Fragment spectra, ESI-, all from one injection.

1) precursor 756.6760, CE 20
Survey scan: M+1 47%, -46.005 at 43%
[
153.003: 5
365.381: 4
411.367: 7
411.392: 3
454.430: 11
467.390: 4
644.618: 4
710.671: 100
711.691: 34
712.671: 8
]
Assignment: The ion is C45H90NO7-. Likely class: Sphingolipids. Estimated probability 1.00. Eluted at 6.4 min.
Fragment ions: 153.003 = C3H5O7-; 411.367 = C29H47O-; 454.430 = C28H56NO3-; 710.671 = C44H88NO5- (loss of CH2O2)

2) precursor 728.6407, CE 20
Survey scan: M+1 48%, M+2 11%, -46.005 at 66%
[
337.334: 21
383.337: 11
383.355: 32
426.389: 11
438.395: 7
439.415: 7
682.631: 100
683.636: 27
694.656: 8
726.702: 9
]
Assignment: C42H85NO5, [M+HCOO]-: Cer 42:0;O4 or an isomer (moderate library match). Sum composition; the individual chains are not resolved. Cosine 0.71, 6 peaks. Eluted at 5.9 min.
Fragment ions: 383.355 = C24H47O3-; 438.395 = C27H52NO3-; 682.631 = C42H84NO5- (loss of CH2O2)

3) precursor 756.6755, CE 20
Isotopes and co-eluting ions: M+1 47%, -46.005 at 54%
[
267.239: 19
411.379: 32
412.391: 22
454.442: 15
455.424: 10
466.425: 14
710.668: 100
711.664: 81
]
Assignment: The ion is C45H90NO7-. Likely class: Sphingolipids. Estimated probability 1.00. Eluted at 6.4 min.
Fragment ions: 466.425 = C29H56NO3-; 710.668 = C44H88NO5- (loss of CH2O2)

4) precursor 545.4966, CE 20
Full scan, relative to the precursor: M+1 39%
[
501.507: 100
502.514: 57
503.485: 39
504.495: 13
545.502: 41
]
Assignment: Likely formula C36H66O3 ([M-H]-, ion C36H65O3-). Likely class: Pyrans. Estimated probability 0.98. Eluted at 6.6 min.
Possible structures for C36H66O3 [M-H]- (probability): CCCCCCCCCCCCCCCCCCCCCCCCCCCCCCCc1cc(O)cc(=O)o1 (in silico) 12%; none of these 88%
Fragment ions: 501.507 = C35H65O- (loss of CO2); 503.485 = C34H63O2- (loss of C2H2O)

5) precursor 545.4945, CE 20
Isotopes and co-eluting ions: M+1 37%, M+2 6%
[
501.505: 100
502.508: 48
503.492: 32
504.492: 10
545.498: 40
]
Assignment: Likely formula C36H66O3 ([M-H]-, ion C36H65O3-). Likely class: Pyrans. Estimated probability 0.98. Eluted at 6.6 min.
Possible structures for C36H66O3 [M-H]- (probability): CCCCCCCCCCCCCCCCCCCCCCCCCCCCCCCc1cc(O)cc(=O)o1 (in silico) 12%; none of these 88%
Fragment ions: 501.505 = C35H65O- (loss of CO2); 545.498 = C36H65O3- precursor

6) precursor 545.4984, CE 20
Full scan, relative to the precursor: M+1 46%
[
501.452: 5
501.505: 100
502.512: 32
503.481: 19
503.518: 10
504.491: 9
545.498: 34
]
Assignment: Likely formula C36H66O3 ([M-H]-, ion C36H65O3-). Estimated probability 0.94. Eluted at 6.5 min.
Possible structures for C36H66O3 [M-H]- (probability): CCCCCCCCCCCCCCCCCCCCCCCCCCCCCCCc1cc(O)cc(=O)o1 (in silico) 12%; none of these 88%
Fragment ions: 501.505 = C35H65O- (loss of CO2); 503.481 = C34H63O2- (loss of C2H2O); 545.498 = C36H65O3- precursor

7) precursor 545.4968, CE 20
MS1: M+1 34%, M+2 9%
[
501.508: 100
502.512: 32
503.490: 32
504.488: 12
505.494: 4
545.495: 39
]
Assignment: Likely formula C36H66O3 ([M-H]-, ion C36H65O3-). Likely class: Pyrans. Estimated probability 0.98. Eluted at 6.6 min.
Possible structures for C36H66O3 [M-H]- (probability): CCCCCCCCCCCCCCCCCCCCCCCCCCCCCCCc1cc(O)cc(=O)o1 (in silico) 12%; none of these 88%
Fragment ions: 501.508 = C35H65O- (loss of CO2); 545.495 = C36H65O3- precursor

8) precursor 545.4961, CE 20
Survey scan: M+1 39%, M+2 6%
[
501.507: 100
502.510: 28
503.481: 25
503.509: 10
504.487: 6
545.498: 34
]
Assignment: Likely formula C36H66O3 ([M-H]-, ion C36H65O3-). Estimated probability 0.94. Eluted at 6.6 min.
Possible structures for C36H66O3 [M-H]- (probability): CCCCCCCCCCCCCCCCCCCCCCCCCCCCCCCc1cc(O)cc(=O)o1 (in silico) 12%; none of these 88%
Fragment ions: 501.507 = C35H65O- (loss of CO2); 503.481 = C34H63O2- (loss of C2H2O); 545.498 = C36H65O3- precursor

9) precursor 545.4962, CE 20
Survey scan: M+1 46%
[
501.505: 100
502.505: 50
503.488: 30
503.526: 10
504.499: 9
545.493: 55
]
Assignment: Likely formula C36H66O3 ([M-H]-, ion C36H65O3-). Likely class: Pyrans. Estimated probability 0.98. Eluted at 6.6 min.
Possible structures for C36H66O3 [M-H]- (probability): CCCCCCCCCCCCCCCCCCCCCCCCCCCCCCCc1cc(O)cc(=O)o1 (in silico) 12%; none of these 88%
Fragment ions: 501.505 = C35H65O- (loss of CO2); 503.488 = C34H63O2- (loss of C2H2O); 545.493 = C36H65O3- precursor

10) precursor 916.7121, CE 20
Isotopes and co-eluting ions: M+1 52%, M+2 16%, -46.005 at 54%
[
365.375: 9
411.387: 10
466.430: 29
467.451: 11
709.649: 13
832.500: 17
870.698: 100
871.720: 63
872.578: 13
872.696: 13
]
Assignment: The ion is C51H98NO12-. Estimated probability 0.97. Eluted at 5.7 min.
Fragment ions: 411.387 = C26H51O3-; 466.430 = C29H56NO3-; 709.649 = C48H85O3-; 870.698 = C50H96NO10- (loss of CH2O2)

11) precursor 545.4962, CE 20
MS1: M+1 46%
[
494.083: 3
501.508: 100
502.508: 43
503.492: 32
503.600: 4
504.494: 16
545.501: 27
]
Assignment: Likely formula C36H66O3 ([M-H]-, ion C36H65O3-). Estimated probability 0.98. Eluted at 6.6 min.
Possible structures for C36H66O3 [M-H]- (probability): CCCCCCCCCCCCCCCCCCCCCCCCCCCCCCCc1cc(O)cc(=O)o1 (in silico) 12%; none of these 88%
Fragment ions: 501.508 = C35H65O- (loss of CO2); 545.501 = C36H65O3- precursor

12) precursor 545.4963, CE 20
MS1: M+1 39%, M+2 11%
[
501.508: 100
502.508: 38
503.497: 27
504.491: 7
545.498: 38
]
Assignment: Likely formula C36H66O3 ([M-H]-, ion C36H65O3-). Likely class: Pyrans. Estimated probability 0.98. Eluted at 6.6 min.
Possible structures for C36H66O3 [M-H]- (probability): CCCCCCCCCCCCCCCCCCCCCCCCCCCCCCCc1cc(O)cc(=O)o1 (in silico) 12%; none of these 88%
Fragment ions: 501.508 = C35H65O- (loss of CO2); 545.498 = C36H65O3- precursor

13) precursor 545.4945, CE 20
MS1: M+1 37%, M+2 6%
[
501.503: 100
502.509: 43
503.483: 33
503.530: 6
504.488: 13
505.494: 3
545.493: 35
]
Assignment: Likely formula C36H66O3 ([M-H]-, ion C36H65O3-). Likely class: Pyrans. Estimated probability 0.98. Eluted at 6.6 min.
Possible structures for C36H66O3 [M-H]- (probability): CCCCCCCCCCCCCCCCCCCCCCCCCCCCCCCc1cc(O)cc(=O)o1 (in silico) 12%; none of these 88%
Fragment ions: 501.503 = C35H65O- (loss of CO2); 503.483 = C34H63O2- (loss of C2H2O); 545.493 = C36H65O3- precursor

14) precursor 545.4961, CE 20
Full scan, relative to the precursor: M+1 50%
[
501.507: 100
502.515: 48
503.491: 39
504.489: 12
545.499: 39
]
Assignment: Likely formula C36H66O3 ([M-H]-, ion C36H65O3-). Likely class: Pyrans. Estimated probability 0.98. Eluted at 6.5 min.
Possible structures for C36H66O3 [M-H]- (probability): CCCCCCCCCCCCCCCCCCCCCCCCCCCCCCCc1cc(O)cc(=O)o1 (in silico) 12%; none of these 88%
Fragment ions: 501.507 = C35H65O- (loss of CO2); 545.499 = C36H65O3- precursor

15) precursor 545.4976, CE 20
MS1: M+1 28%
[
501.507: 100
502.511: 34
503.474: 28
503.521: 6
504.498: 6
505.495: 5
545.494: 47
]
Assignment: Likely formula C36H66O3 ([M-H]-, ion C36H65O3-). Estimated probability 0.95. Eluted at 6.5 min.
Possible structures for C36H66O3 [M-H]- (probability): CCCCCCCCCCCCCCCCCCCCCCCCCCCCCCCc1cc(O)cc(=O)o1 (in silico) 12%; none of these 88%
Fragment ions: 501.507 = C35H65O- (loss of CO2); 545.494 = C36H65O3- precursor

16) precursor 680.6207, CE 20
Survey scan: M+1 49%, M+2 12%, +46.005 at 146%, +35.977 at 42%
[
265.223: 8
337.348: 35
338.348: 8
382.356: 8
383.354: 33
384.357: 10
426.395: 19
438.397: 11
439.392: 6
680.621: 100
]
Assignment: Likely formula C42H83NO5 ([M-H]-, ion C42H82NO5-). Likely class: Sphingolipids. Estimated probability 0.96. Eluted at 5.7 min.
Fragment ions: 337.348 = C23H45O-; 383.354 = C24H47O3-; 426.395 = C26H52NO3-; 438.397 = C27H52NO3-; 680.621 = C42H82NO5- precursor

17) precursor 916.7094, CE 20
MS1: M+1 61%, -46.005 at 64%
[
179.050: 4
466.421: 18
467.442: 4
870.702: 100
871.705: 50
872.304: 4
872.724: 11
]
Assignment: The ion is C51H98NO12-. Estimated probability 1.00. Eluted at 5.8 min.
Fragment ions: 870.702 = C50H96NO10- (loss of CH2O2); 872.724 = C50H98NO10- (loss of CO2)

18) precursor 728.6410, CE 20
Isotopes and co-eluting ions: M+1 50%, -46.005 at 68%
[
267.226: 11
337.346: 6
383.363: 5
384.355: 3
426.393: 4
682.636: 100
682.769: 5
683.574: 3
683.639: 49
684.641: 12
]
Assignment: The ion is C43H86NO7-. Likely class: Sphingolipids. Estimated probability 1.00. Eluted at 5.8 min.
Fragment ions: 337.346 = C23H45O-; 426.393 = C26H52NO3-; 682.636 = C42H84NO5- (loss of CH2O2)

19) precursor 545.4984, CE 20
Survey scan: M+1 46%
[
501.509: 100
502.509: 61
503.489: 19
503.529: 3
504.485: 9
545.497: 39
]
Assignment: Likely formula C36H66O3 ([M-H]-, ion C36H65O3-). Estimated probability 0.98. Eluted at 6.5 min.
Possible structures for C36H66O3 [M-H]- (probability): CCCCCCCCCCCCCCCCCCCCCCCCCCCCCCCc1cc(O)cc(=O)o1 (in silico) 12%; none of these 88%
Fragment ions: 501.509 = C35H65O- (loss of CO2); 503.489 = C34H63O2- (loss of C2H2O); 545.497 = C36H65O3- precursor

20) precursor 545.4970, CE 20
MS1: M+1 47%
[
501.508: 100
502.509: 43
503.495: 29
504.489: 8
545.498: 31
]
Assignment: Likely formula C36H66O3 ([M-H]-, ion C36H65O3-). Likely class: Pyrans. Estimated probability 0.98. Eluted at 6.6 min.
Possible structures for C36H66O3 [M-H]- (probability): CCCCCCCCCCCCCCCCCCCCCCCCCCCCCCCc1cc(O)cc(=O)o1 (in silico) 12%; none of these 88%
Fragment ions: 501.508 = C35H65O- (loss of CO2); 545.498 = C36H65O3- precursor

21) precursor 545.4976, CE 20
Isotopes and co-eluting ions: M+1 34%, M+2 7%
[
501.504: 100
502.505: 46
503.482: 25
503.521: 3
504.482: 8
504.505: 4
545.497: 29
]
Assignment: Likely formula C36H66O3 ([M-H]-, ion C36H65O3-). Likely class: Pyrans. Estimated probability 0.98. Eluted at 6.5 min.
Possible structures for C36H66O3 [M-H]- (probability): CCCCCCCCCCCCCCCCCCCCCCCCCCCCCCCc1cc(O)cc(=O)o1 (in silico) 12%; none of these 88%
Fragment ions: 501.504 = C35H65O- (loss of CO2); 503.482 = C34H63O2- (loss of C2H2O); 545.497 = C36H65O3- precursor

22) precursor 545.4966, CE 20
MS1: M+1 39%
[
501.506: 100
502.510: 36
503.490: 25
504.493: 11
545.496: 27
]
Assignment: Likely formula C36H66O3 ([M-H]-, ion C36H65O3-). Likely class: Pyrans. Estimated probability 0.98. Eluted at 6.6 min.
Possible structures for C36H66O3 [M-H]- (probability): CCCCCCCCCCCCCCCCCCCCCCCCCCCCCCCc1cc(O)cc(=O)o1 (in silico) 12%; none of these 88%
Fragment ions: 501.506 = C35H65O- (loss of CO2); 545.496 = C36H65O3- precursor

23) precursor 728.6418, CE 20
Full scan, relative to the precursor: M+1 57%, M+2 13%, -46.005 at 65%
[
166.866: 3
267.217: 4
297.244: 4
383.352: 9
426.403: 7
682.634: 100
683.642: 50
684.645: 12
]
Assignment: The ion is C43H86NO7-. Likely class: Sphingolipids. Estimated probability 1.00. Eluted at 5.8 min.
Fragment ions: 383.352 = C24H47O3-; 682.634 = C42H84NO5- (loss of CH2O2)

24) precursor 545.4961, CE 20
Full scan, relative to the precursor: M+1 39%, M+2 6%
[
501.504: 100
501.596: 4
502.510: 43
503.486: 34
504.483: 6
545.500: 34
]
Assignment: Likely formula C36H66O3 ([M-H]-, ion C36H65O3-). Likely class: Pyrans. Estimated probability 0.98. Eluted at 6.6 min.
Possible structures for C36H66O3 [M-H]- (probability): CCCCCCCCCCCCCCCCCCCCCCCCCCCCCCCc1cc(O)cc(=O)o1 (in silico) 12%; none of these 88%
Fragment ions: 501.504 = C35H65O- (loss of CO2); 503.486 = C34H63O2- (loss of C2H2O); 545.500 = C36H65O3- precursor

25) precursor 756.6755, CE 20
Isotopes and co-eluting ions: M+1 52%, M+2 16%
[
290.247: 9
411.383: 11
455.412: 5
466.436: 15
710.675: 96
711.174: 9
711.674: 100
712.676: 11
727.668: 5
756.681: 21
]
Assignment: The ion is C45H90NO7-. Likely class: Sphingolipids. Estimated probability 0.99. Eluted at 6.3 min.
Fragment ions: 411.383 = C26H51O3-; 455.412 = C28H55O4-; 710.675 = C44H88NO5- (loss of CH2O2); 756.681 = C45H90NO7- precursor

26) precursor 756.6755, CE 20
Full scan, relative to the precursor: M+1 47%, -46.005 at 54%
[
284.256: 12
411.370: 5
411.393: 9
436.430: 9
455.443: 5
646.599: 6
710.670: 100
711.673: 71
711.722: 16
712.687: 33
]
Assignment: The ion is C45H90NO7-. Likely class: Sphingolipids. Estimated probability 1.00. Eluted at 6.4 min.
Fragment ions: 646.599 = C38H80NO6- (loss of C7H10O); 710.670 = C44H88NO5- (loss of CH2O2); 712.687 = C44H90NO5- (loss of CO2)

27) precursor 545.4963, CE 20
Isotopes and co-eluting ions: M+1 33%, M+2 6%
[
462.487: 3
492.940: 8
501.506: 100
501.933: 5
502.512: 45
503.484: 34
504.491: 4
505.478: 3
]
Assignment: Likely formula C36H66O3 ([M-H]-, ion C36H65O3-). Likely class: Pyrans. Estimated probability 0.98. Eluted at 6.6 min.
Possible structures for C36H66O3 [M-H]- (probability): CCCCCCCCCCCCCCCCCCCCCCCCCCCCCCCc1cc(O)cc(=O)o1 (in silico) 12%; none of these 88%
Fragment ions: 501.506 = C35H65O- (loss of CO2); 503.484 = C34H63O2- (loss of C2H2O)

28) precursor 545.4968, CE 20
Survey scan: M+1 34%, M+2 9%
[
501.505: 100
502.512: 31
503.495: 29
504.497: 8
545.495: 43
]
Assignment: Likely formula C36H66O3 ([M-H]-, ion C36H65O3-). Estimated probability 0.98. Eluted at 6.6 min.
Possible structures for C36H66O3 [M-H]- (probability): CCCCCCCCCCCCCCCCCCCCCCCCCCCCCCCc1cc(O)cc(=O)o1 (in silico) 12%; none of these 88%
Fragment ions: 501.505 = C35H65O- (loss of CO2); 545.495 = C36H65O3- precursor

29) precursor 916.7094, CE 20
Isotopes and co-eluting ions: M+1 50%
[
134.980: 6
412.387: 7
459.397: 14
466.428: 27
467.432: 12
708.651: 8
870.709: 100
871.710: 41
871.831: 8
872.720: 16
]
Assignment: The ion is C51H98NO12-. Estimated probability 1.00. Eluted at 5.8 min.
Fragment ions: 459.397 = C34H51-; 466.428 = C29H56NO3-; 708.651 = C44H86NO5-; 870.709 = C50H96NO10- (loss of CH2O2); 872.720 = C50H98NO10- (loss of CO2)

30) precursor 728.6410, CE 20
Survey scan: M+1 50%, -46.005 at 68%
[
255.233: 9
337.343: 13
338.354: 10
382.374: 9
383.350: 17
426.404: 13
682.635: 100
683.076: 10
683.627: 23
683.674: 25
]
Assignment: The ion is C43H86NO7-. Likely class: Sphingolipids. Estimated probability 0.98. Eluted at 5.9 min.
Fragment ions: 255.233 = C16H31O2-; 682.635 = C42H84NO5- (loss of CH2O2); 683.627 = C42H83O6- (loss of CH3NO)

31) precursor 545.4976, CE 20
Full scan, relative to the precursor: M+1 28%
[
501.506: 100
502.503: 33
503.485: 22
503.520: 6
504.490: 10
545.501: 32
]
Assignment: Likely formula C36H66O3 ([M-H]-, ion C36H65O3-). Likely class: Pyrans. Estimated probability 0.98. Eluted at 6.5 min.
Possible structures for C36H66O3 [M-H]- (probability): CCCCCCCCCCCCCCCCCCCCCCCCCCCCCCCc1cc(O)cc(=O)o1 (in silico) 12%; none of these 88%
Fragment ions: 501.506 = C35H65O- (loss of CO2); 503.485 = C34H63O2- (loss of C2H2O); 545.501 = C36H65O3- precursor

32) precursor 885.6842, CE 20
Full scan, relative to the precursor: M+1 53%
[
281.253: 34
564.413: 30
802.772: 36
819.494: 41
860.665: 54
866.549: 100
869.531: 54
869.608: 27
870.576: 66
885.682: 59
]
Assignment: No confident match or formula. Eluted at 6.3 min.

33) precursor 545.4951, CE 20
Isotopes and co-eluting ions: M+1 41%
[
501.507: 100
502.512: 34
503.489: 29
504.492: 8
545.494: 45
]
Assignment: Likely formula C36H66O3 ([M-H]-, ion C36H65O3-). Likely class: Pyrans. Estimated probability 0.98. Eluted at 6.6 min.
Possible structures for C36H66O3 [M-H]- (probability): CCCCCCCCCCCCCCCCCCCCCCCCCCCCCCCc1cc(O)cc(=O)o1 (in silico) 12%; none of these 88%
Fragment ions: 501.507 = C35H65O- (loss of CO2); 545.494 = C36H65O3- precursor

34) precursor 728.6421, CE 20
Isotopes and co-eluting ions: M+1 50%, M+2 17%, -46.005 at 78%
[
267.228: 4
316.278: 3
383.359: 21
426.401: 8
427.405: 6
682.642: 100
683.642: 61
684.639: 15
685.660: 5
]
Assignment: The ion is C43H86NO7-. Likely class: Sphingolipids. Estimated probability 1.00. Eluted at 5.9 min.
Fragment ions: 682.642 = C42H84NO5- (loss of CH2O2)

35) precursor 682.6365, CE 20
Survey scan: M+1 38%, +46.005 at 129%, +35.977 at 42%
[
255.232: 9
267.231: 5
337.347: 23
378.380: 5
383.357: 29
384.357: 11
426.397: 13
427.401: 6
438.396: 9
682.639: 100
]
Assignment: The ion is C42H84NO5-. Likely class: Sphingolipids. Estimated probability 0.98. Co-elutes with scan 30, which gives this ion as a fragment: possibly formed in the source. Eluted at 5.9 min.
Fragment ions: 255.232 = C16H31O2-; 337.347 = C23H45O-; 383.357 = C24H47O3-; 426.397 = C26H52NO3-; 438.396 = C27H52NO3-; 682.639 = C42H84NO5- precursor

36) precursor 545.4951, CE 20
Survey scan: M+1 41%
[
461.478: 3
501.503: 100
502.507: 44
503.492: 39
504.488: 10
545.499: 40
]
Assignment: Likely formula C36H66O3 ([M-H]-, ion C36H65O3-). Likely class: Pyrans. Estimated probability 0.98. Eluted at 6.6 min.
Possible structures for C36H66O3 [M-H]- (probability): CCCCCCCCCCCCCCCCCCCCCCCCCCCCCCCc1cc(O)cc(=O)o1 (in silico) 12%; none of these 88%
Fragment ions: 501.503 = C35H65O- (loss of CO2); 545.499 = C36H65O3- precursor

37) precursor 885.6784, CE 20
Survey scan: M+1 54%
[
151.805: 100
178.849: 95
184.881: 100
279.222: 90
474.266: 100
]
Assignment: No annotation. Eluted at 6.3 min.

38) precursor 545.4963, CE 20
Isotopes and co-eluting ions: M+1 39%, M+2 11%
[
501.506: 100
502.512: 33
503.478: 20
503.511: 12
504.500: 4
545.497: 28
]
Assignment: Likely formula C36H66O3 ([M-H]-, ion C36H65O3-). Estimated probability 0.93. Eluted at 6.6 min.
Possible structures for C36H66O3 [M-H]- (probability): CCCCCCCCCCCCCCCCCCCCCCCCCCCCCCCc1cc(O)cc(=O)o1 (in silico) 12%; none of these 88%
Fragment ions: 501.506 = C35H65O- (loss of CO2); 545.497 = C36H65O3- precursor

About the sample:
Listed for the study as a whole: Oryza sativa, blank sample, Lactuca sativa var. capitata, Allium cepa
Mass spectrometer: Waters Xevo G2 Q-Tof
Run details: growth med: soil (promix and vermiculite); tissue: leaf, stem; organism: Sesamum indicum
Data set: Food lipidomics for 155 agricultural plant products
